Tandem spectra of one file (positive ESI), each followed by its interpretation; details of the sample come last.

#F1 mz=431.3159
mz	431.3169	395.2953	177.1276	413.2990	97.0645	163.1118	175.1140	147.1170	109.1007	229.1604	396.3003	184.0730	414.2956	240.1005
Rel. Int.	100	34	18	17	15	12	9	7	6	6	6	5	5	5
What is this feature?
Composition C27H43O4+; not identified further. tR 462 s.
Assigned peaks: m/z 97.0645 C6H9O+; m/z 109.1007 C8H13+; m/z 147.1170 C11H15+; m/z 163.1118 C11H15O+; m/z 177.1276 C12H17O+; m/z 184.0730 C9H12O4+•; m/z 395.2953 C27H39O2+ (2 H2O lost); m/z 431.3169 C27H43O4+ (precursor)

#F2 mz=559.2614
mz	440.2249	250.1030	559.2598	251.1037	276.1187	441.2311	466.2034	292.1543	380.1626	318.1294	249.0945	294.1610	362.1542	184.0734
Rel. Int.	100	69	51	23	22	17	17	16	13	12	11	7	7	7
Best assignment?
Ion C33H36FN2O5+, likely [M+H]+ of C33H35FN2O5; structure open. Likely class: Pyrroles. tR 417 s.
Assigned peaks: m/z 249.0945 C17H12FN+•; m/z 250.1030 C17H13FN+; m/z 276.1187 C19H15FN+; m/z 292.1543 C16H22NO4+; m/z 318.1294 C21H17FNO+; m/z 362.1542 C26H20NO+; m/z 380.1626 C23H24O5+•; m/z 440.2249 C26H31FNO4+; m/z 559.2598 C33H36FN2O5+ (precursor)

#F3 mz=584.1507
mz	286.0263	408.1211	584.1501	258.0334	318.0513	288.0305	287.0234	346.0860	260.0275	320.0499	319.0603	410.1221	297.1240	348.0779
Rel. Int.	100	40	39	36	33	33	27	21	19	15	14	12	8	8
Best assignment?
Ion C26H31ClNO12+, likely [M+H]+ of C26H30ClNO12; structure open. Likely class: Organooxygen compounds. tR 294 s.
Candidates for C26H30ClNO12 [M+H]+, with the chance of each: CCOC(=O)c1c(COCCOC2OC(C(=O)O)C(O)C(O)C2O)nc(C)c(C(=O)OC)c1-c1ccccc1Cl (in silico) 0.11; none of these 0.89
Assigned peaks: m/z 286.0263 C15H9ClNO3+; m/z 318.0513 C13H15ClO7+•; m/z 319.0603 C19H11O5+; m/z 408.1211 C20H23ClNO6+; m/z 410.1221 C16H25ClNO9+; m/z 584.1501 C26H31ClNO12+ (precursor)

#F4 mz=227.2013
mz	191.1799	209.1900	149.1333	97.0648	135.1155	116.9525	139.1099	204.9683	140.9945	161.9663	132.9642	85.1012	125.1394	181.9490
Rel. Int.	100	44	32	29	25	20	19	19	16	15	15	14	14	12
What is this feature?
Composition C14H27O2+; not identified further. Likely class: Lactones. tR 524 s.
Candidates for C14H26O2 [M+H]+, with the chance of each: delta-Tetradecalactone, CCCCCCCCCC1CCCC(=O)O1 0.34; none of these 0.66
Assigned peaks: m/z 85.1012 C6H13+; m/z 97.0648 C6H9O+; m/z 149.1333 C11H17+ (C3H10O2 lost); m/z 191.1799 C14H23+ (2 H2O lost); m/z 209.1900 C14H25O+ (H2O lost)

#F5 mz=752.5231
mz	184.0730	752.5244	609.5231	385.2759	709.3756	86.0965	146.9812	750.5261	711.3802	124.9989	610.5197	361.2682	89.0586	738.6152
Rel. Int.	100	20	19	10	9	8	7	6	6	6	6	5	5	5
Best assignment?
Composition C40H76NNaO8P+; not identified further. Likely class: Glycerophospholipids. Another ion of the same compound would help confirm this. tR 853 s.
Assigned peaks: m/z 86.0965 C5H12N+; m/z 146.9812 C2H5NaO4P+; m/z 752.5244 C40H76NNaO8P+ (precursor)

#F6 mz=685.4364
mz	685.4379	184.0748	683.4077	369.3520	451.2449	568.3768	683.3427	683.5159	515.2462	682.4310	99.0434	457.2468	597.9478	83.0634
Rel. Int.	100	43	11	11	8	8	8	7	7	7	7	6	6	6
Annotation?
No confident match or formula. tR 840 s.

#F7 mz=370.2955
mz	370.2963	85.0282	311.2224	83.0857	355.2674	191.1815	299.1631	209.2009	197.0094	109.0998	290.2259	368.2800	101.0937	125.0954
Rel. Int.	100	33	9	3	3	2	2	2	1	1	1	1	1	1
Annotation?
Composition C21H40NO4+; not identified further. tR 405 s.
Assigned peaks: m/z 83.0857 C6H11+; m/z 85.0282 C4H5O2+; m/z 311.2224 C18H31O4+ (C3H9N lost); m/z 370.2963 C21H40NO4+ (precursor)

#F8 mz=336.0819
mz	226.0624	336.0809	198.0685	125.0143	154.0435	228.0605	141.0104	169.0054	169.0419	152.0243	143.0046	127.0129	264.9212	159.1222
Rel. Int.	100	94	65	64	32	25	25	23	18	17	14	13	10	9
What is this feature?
Ion C17H19ClNO2S+, likely [M+H]+ of C17H18ClNO2S; structure open. Likely class: Carboxylic acids and derivatives. tR 395 s.
Candidates for C17H18ClNO2S [M+H]+, with the chance of each: ethyl clopidogrel, CCOC(=O)C(c1ccccc1Cl)N1CCc2sccc2C1 0.39; CCOC(=O)C(c1ccccc1Cl)N1CCc2ccsc2C1 0.25; none of these 0.36
Assigned peaks: m/z 141.0104 C7H6ClO+; m/z 143.0046 C5H5NO2S+•; m/z 169.0054 C8H6ClO2+; m/z 169.0419 C9H10ClO+; m/z 198.0685 C10H13ClNO+; m/z 226.0624 C11H13ClNO2+; m/z 228.0605 C11H15ClNS+; m/z 336.0809 C17H19ClNO2S+ (precursor)

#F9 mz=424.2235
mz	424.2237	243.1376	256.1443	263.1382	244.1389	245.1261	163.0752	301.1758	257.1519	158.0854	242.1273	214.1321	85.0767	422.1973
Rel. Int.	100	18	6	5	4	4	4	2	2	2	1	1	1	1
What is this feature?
Ion C24H30N3O4+, likely [M+H]+ of C24H29N3O4; structure open. tR 326 s.
Assigned peaks: m/z 85.0767 C4H9N2+; m/z 163.0752 C10H11O2+; m/z 243.1376 C16H19O2+; m/z 256.1443 C15H18N3O+; m/z 257.1519 C15H19N3O+•; m/z 424.2237 C24H30N3O4+ (precursor)

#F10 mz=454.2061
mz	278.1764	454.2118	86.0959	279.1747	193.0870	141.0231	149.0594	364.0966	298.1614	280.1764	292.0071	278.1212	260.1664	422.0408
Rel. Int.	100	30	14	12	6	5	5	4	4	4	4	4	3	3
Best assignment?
Ion C22H32NO9+, likely [M+H]+ of C22H31NO9; structure open. Likely class: Organooxygen compounds. tR 241 s.
Candidates for C22H31NO9 [M+H]+, with the chance of each: O=C(O)C1OC(Oc2cc(CCCCC(=O)N3CCCCC3)ccc2O)C(O)C(O)C1O (in silico) 0.12; O=C(O)C1OC(Oc2ccc(CCCCC(=O)N3CCCCC3)cc2O)C(O)C(O)C1O (in silico) 0.10; none of these 0.78
Assigned peaks: m/z 86.0959 C5H12N+; m/z 149.0594 C9H9O2+; m/z 193.0870 C11H13O3+; m/z 278.1764 C16H24NO3+; m/z 279.1747 C20H23O+; m/z 454.2118 C22H32NO9+ (precursor)

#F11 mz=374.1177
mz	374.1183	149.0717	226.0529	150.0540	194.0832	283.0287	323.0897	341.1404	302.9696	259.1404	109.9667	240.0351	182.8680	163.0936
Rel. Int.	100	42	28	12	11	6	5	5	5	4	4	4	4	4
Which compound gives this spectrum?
Ion C18H20N3O4S+, likely [M+H]+ of C18H19N3O4S; structure open. tR 260 s.
Candidates for C18H19N3O4S [M+H]+, with the chance of each: COC(=O)c1cnc(CSc2nc3ccc(OC)cc3[nH]2)c(C)c1OC 0.23; CCOc1c(C(=O)O)cnc(CSc2nc3ccc(OC)cc3[nH]2)c1C (in silico) 0.09; CCOc1c(C)cnc(CSc2nc3ccc(OC)cc3[nH]2)c1C(=O)O (in silico) 0.04; none of these 0.64
Assigned peaks: m/z 149.0717 C8H9N2O+; m/z 194.0832 C13H10N2+•; m/z 374.1183 C18H20N3O4S+ (precursor)

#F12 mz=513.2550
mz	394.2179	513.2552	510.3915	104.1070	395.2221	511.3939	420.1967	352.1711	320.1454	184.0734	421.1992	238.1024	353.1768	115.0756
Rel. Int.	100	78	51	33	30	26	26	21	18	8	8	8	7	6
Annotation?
Ion C32H34FN2O3+, likely [M+H]+ of C32H33FN2O3; structure open. Likely class: Pyrroles. tR 539 s.
Candidates for C32H33FN2O3 [M+H]+, with the chance of each: COC(=O)CCCCn1c(-c2ccc(F)cc2)c(-c2ccccc2)c(C(=O)Nc2ccccc2)c1C(C)C (in silico) 0.19; none of these 0.81
Assigned peaks: m/z 104.1070 C5H14NO+; m/z 115.0756 C6H11O2+; m/z 238.1024 C16H13FN+; m/z 320.1454 C21H19FNO+; m/z 513.2552 C32H34FN2O3+ (precursor)

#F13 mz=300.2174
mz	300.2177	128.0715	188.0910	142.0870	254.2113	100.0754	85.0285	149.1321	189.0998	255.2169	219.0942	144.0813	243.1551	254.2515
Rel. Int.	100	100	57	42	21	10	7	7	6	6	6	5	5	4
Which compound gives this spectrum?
Ion C16H30NO4+, likely [M+H]+ of C16H29NO4; structure open. Likely class: Carboxylic acids and derivatives. tR 297 s.
Candidates for C16H29NO4 [M+H]+, with the chance of each: 4-(2-ethylhexoxy)-4-oxo-2-pyrrolidin-1-ylbutanoic acid, CCCCC(CC)COC(=O)CC(C(=O)O)N1CCCC1 0.21; CCCCC(CC)COC(=O)CCN1CCCC1C(=O)O (in silico) 0.08; none of these 0.71
Assigned peaks: m/z 85.0285 C4H5O2+; m/z 100.0754 C5H10NO+; m/z 128.0715 C6H10NO2+; m/z 142.0870 C7H12NO2+; m/z 144.0813 C10H10N+; m/z 149.1321 C11H17+; m/z 254.2113 C15H28NO2+ (CH2O2 lost); m/z 300.2177 C16H30NO4+ (precursor)

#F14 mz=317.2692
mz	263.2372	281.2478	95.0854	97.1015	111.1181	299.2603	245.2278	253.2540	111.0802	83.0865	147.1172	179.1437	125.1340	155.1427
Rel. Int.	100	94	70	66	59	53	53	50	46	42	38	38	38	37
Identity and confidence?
Ion C18H37O4+, likely [M+H]+ of C18H36O4; structure open. tR 722 s.
Candidates for C18H36O4 [M+H]+, with the chance of each: 9,10-Dihydroxystearic acid, CCCCCCCCC(O)C(O)CCCCCCCC(=O)O 0.07; 9,18-dihydroxyoctadecanoic acid, O=C(O)CCCCCCCC(O)CCCCCCCCCO 0.03; none of these 0.90
Assigned peaks: m/z 83.0865 C6H11+; m/z 95.0854 C7H11+; m/z 97.1015 C7H13+; m/z 111.0802 C7H11O+; m/z 147.1172 C11H15+; m/z 155.1427 C10H19O+; m/z 245.2278 C18H29+ (H8O4 lost); m/z 253.2540 C17H33O+ (CH2O2 + H2O lost); m/z 263.2372 C18H31O+ (3 H2O lost); m/z 281.2478 C18H33O2+ (2 H2O lost)

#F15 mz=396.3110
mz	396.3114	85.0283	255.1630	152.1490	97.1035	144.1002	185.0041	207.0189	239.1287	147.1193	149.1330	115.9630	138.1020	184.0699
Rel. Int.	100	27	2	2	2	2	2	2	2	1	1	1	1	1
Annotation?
Composition C23H42NO4+; not identified further. Likely class: Fatty Acyls. tR 427 s.
Assigned peaks: m/z 85.0283 C4H5O2+; m/z 149.1330 C11H17+; m/z 239.1287 C13H19O4+; m/z 396.3114 C23H42NO4+ (precursor)

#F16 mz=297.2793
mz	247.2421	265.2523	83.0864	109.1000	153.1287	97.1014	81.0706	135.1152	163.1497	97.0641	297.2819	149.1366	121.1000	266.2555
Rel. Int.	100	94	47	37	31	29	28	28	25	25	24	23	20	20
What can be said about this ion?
Composition C19H37O2+; not identified further. tR 725 s.
Assigned peaks: m/z 81.0706 C6H9+; m/z 83.0864 C6H11+; m/z 97.0641 C6H9O+; m/z 97.1014 C7H13+; m/z 247.2421 C18H31+ (CH6O2 lost); m/z 265.2523 C18H33O+ (CH4O lost); m/z 297.2819 C19H37O2+ (precursor)

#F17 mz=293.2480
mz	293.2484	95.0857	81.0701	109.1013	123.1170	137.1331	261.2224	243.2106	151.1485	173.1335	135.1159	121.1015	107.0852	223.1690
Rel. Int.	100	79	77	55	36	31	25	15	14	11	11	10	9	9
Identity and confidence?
Composition C19H33O2+; not identified further. Likely class: Fatty Acyls. tR 551 s.
Assigned peaks: m/z 81.0701 C6H9+; m/z 95.0857 C7H11+; m/z 107.0852 C8H11+; m/z 109.1013 C8H13+; m/z 121.1015 C9H13+; m/z 123.1170 C9H15+; m/z 137.1331 C10H17+; m/z 151.1485 C11H19+; m/z 223.1690 C14H23O2+ (C5H10 lost); m/z 243.2106 C18H27+ (CH6O2 lost); m/z 261.2224 C18H29O+ (CH4O lost); m/z 293.2484 C19H33O2+ (precursor)

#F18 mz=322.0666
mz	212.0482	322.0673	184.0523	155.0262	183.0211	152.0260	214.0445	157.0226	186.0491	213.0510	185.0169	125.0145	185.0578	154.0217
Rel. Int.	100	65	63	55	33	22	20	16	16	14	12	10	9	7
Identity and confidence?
[M+H]+, C16H16ClNO2S, COC(=O)C(c1ccccc1Cl)N1CCc2sccc2C1, Clopidogrel [level 2]. (Carboxylic acids and derivatives). tR 358 s.
Assigned peaks: m/z 125.0145 C7H6Cl+ chlorobenzyl; m/z 152.0260 C8H7ClN+; m/z 155.0262 C8H8ClO+; m/z 183.0211 C9H8ClO2+ (*C(C(=O)OC)c1ccccc1Cl); m/z 184.0523 C9H11ClNO+; m/z 212.0482 C10H11ClNO2+; m/z 214.0445 C10H13ClNS+; m/z 322.0673 C16H17ClNO2S+ (precursor)

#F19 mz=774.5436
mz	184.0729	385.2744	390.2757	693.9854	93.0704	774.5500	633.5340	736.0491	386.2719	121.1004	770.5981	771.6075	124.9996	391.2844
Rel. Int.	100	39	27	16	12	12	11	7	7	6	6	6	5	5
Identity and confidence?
Composition C45H77NO7P+; not identified further. Likely class: Glycerophospholipids. tR 821 s.
Assigned peaks: m/z 93.0704 C7H9+; m/z 121.1004 C9H13+; m/z 124.9996 C2H6O4P+; m/z 184.0729 C5H15NO4P+; m/z 385.2744 C25H37O3+; m/z 391.2844 C24H39O4+; m/z 774.5500 C45H77NO7P+ (precursor)

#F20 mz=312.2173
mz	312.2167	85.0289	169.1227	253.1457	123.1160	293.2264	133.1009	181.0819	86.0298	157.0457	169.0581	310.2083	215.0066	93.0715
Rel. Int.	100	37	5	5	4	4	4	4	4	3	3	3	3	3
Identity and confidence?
Composition C17H30NO4+; not identified further. tR 274 s.
Assigned peaks: m/z 85.0289 C4H5O2+; m/z 123.1160 C9H15+; m/z 133.1009 C10H13+; m/z 169.1227 C10H17O2+; m/z 312.2167 C17H30NO4+ (precursor)

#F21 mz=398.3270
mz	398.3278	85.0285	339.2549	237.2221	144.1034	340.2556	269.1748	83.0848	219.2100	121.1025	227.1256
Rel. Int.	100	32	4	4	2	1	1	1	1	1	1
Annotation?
Ion C23H44NO4+, likely [M]+ of C23H44NO4; structure open. Likely class: Fatty Acyls. tR 455 s.
Assigned peaks: m/z 85.0285 C4H5O2+; m/z 237.2221 C16H29O+; m/z 398.3278 C23H44NO4+ (precursor)

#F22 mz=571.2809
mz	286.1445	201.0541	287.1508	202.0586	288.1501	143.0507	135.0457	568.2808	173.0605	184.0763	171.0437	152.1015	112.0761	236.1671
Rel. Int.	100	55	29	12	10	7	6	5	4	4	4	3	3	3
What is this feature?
Composition C34H39N2O6+; not identified further. Likely class: Benzodioxoles. tR 388 s.
Assigned peaks: m/z 201.0541 C12H9O3+; m/z 286.1445 C17H20NO3+

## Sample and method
Source: Homo sapiens
Instrument: maXis 4G
Preparation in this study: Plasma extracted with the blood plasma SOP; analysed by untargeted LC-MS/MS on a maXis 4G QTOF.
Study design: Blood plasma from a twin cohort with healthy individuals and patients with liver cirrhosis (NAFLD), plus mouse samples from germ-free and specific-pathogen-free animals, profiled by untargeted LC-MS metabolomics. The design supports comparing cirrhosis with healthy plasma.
Sample: material: blood plasma; clinical group: healthy
Project: Nobel twin study blood plasma
Tags: blood, serum, twins, NAFLD, Cirrhosis
Accession: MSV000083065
